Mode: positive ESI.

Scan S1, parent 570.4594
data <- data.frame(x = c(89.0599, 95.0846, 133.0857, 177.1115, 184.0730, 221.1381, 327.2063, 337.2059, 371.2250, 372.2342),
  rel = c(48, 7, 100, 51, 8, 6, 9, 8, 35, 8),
  ann = c("C4H9O2+", "C7H11+", "C6H13O3+", "C8H17O4+", NA, "C10H21O5+", NA, NA, NA, NA))
Call: C29H64NO9+; most likely C29H60O9 as [M+NH4]+. No structure assigned. Class: Organooxygen compounds. RT 8.1 min.
Ranked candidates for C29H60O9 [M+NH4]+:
  CCCCCCCCCCCC(C)OCCOCCOCCOCCOCCOCCOCCOCCO: 0.26
  CCCCCCCCCCCCCOCCOCCOCCOCCOCCOCCOCCOCCO: 0.14
  CCCCCCCCCCC(CC)OCCOCCOCCOCCOCCOCCOCCOCCO (in silico): 0.04
  CCCCCCC(CCCCCC)OCCOCCOCCOCCOCCOCCOCCOCCO (in silico): 0.03
  something else: 0.53

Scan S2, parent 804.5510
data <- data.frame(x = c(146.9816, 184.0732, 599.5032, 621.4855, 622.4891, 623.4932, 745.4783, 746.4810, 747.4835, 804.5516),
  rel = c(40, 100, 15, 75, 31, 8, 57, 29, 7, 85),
  ann = c("C2H5NaO4P+", NA, "C39H67O4+", NA, NA, NA, "C41H71NaO8P+ (loss of C3H9N)", NA, NA, "precursor"))
Call: The ion is C44H80NNaO8P+. Class: Glycerophospholipids. RT 9.9 min.

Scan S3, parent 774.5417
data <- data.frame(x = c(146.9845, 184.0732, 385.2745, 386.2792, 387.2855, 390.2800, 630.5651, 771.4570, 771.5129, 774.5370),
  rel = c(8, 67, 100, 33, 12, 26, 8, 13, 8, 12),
  ann = c("C4H4O4P+", "C5H15NO4P+", "C25H37O3+", NA, NA, "C27H36NO+", NA, NA, NA, "precursor"))
Call: The ion is C45H77NO7P+. Class: Glycerophospholipids. RT 8.7 min.

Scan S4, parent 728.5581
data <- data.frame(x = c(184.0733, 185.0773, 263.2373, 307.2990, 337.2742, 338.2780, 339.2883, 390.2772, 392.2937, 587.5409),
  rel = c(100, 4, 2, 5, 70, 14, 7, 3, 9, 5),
  ann = c("C5H15NO4P+", NA, NA, "C21H39O+", "C21H37O3+", NA, "C21H39O3+", NA, NA, "C39H71O3+"))
Call: The ion is C41H79NO7P+. Class: Glycerophospholipids. RT 10.1 min.

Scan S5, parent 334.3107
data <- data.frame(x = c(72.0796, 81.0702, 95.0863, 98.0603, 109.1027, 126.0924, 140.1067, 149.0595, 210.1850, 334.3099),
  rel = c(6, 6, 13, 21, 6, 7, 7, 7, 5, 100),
  ann = c(NA, "C6H9+", "C7H11+", "C5H8NO+", NA, NA, "C8H14NO+", NA, "C13H24NO+", "precursor"))
Call: The ion is C22H40NO+. Class: Pyrrolidines. RT 9.1 min.

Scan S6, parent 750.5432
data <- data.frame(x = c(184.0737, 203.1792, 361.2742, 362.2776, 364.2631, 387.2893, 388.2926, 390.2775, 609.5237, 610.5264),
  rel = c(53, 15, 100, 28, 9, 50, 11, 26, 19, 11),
  ann = c("C5H15NO4P+", "C15H23+", "C23H37O3+", NA, "C25H34NO+", "C25H39O3+", NA, NA, "C41H69O3+", NA))
Call: The ion is C43H77NO7P+. Class: Glycerophospholipids. RT 9.5 min.

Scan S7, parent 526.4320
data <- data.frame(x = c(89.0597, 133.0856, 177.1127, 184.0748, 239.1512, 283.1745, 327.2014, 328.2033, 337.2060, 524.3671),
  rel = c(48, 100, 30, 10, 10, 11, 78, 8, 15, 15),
  ann = c(NA, NA, NA, NA, NA, "C12H27O7+", "C14H31O8+", NA, NA, NA))
Call: C27H60NO8+; most likely C27H56O8 as [M+NH4]+. No structure assigned. Class: Organooxygen compounds. RT 8.1 min.
Ranked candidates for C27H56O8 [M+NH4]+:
  CCCCCCCCCCCCCOCCOCCOCCOCCOCCOCCOCCO: 0.19
  CCCCCCCCCCCC(C)OCCOCCOCCOCCOCCOCCOCCO (in silico): 0.10
  something else: 0.71

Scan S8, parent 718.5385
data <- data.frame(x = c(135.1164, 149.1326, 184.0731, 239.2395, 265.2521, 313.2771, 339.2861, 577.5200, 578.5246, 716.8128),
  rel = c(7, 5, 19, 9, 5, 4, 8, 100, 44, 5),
  ann = c("C10H15+", "C11H17+", "C5H15NO4P+", NA, "C18H33O+", NA, NA, "C37H69O4+", NA, NA))
Call: The ion is C39H77NO8P+. Class: Glycerophospholipids. RT 10.8 min.

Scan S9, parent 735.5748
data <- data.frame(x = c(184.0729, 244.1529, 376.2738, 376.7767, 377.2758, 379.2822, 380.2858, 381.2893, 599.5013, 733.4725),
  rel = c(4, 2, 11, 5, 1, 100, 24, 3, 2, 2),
  ann = c(NA, NA, NA, NA, NA, "C21H40NaO4+", NA, NA, NA, NA))
Call: The ion is C42H80NaO8+. Class: Glycerolipids. RT 8.6 min.

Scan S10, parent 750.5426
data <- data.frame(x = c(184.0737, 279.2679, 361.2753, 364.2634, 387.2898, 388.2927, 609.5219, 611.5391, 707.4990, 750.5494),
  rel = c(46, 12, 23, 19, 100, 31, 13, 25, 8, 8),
  ann = c("C5H15NO4P+", "C19H35O+", "C26H35N+•", "C25H34NO+", "C25H39O3+", NA, NA, "C41H71O3+", "C41H72O7P+ (loss of C2H5N)", "precursor"))
Call: The ion is C43H77NO7P+. Class: Glycerophospholipids. RT 10.1 min.

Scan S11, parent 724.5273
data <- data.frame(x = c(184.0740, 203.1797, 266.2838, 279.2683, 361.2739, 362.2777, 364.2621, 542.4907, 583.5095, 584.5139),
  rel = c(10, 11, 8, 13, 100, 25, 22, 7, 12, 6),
  ann = c("C5H15NO4P+", "C15H23+", "C18H36N+", "C19H35O+", "C23H37O3+", NA, NA, NA, "C39H67O3+", "C35H71NO3P+"))
Call: The ion is C41H75NO7P+. Class: Glycerophospholipids. RT 9.3 min.

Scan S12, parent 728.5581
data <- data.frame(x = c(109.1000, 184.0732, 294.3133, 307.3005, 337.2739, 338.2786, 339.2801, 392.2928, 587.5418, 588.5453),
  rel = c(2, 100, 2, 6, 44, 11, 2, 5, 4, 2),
  ann = c(NA, "C5H15NO4P+", NA, "C21H39O+", "C21H37O3+", NA, NA, "C20H43NO4P+", NA, NA))
Call: The ion is C41H79NO7P+. Class: Glycerophospholipids. RT 10.5 min.

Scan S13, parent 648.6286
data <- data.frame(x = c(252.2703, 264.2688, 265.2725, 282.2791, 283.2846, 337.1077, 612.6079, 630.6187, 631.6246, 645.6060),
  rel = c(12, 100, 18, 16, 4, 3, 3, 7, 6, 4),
  ann = c(NA, "C18H34N+", NA, "C18H36NO+", NA, NA, NA, "C42H80NO2+ (loss of H2O)", NA, NA))
Call: [M+H]+ of Cer 18:1;O2/24:1, C42H81NO3 (rule-based lipid annotation). RT 11.8 min.

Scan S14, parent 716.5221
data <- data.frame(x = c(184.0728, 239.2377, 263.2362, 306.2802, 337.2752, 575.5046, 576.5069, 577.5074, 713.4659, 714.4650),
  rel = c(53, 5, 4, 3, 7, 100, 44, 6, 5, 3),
  ann = c("C5H15NO4P+", "C16H31O+", "C18H31O+", NA, NA, "C37H67O4+", NA, NA, NA, NA))
Call: The ion is C39H75NO8P+. Class: Glycerophospholipids. RT 9.2 min.

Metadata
Source given for the study: food metagenome
Instrument: maXis
Run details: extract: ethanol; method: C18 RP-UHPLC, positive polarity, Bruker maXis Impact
Project: GFOP - Food - Plate5 meat
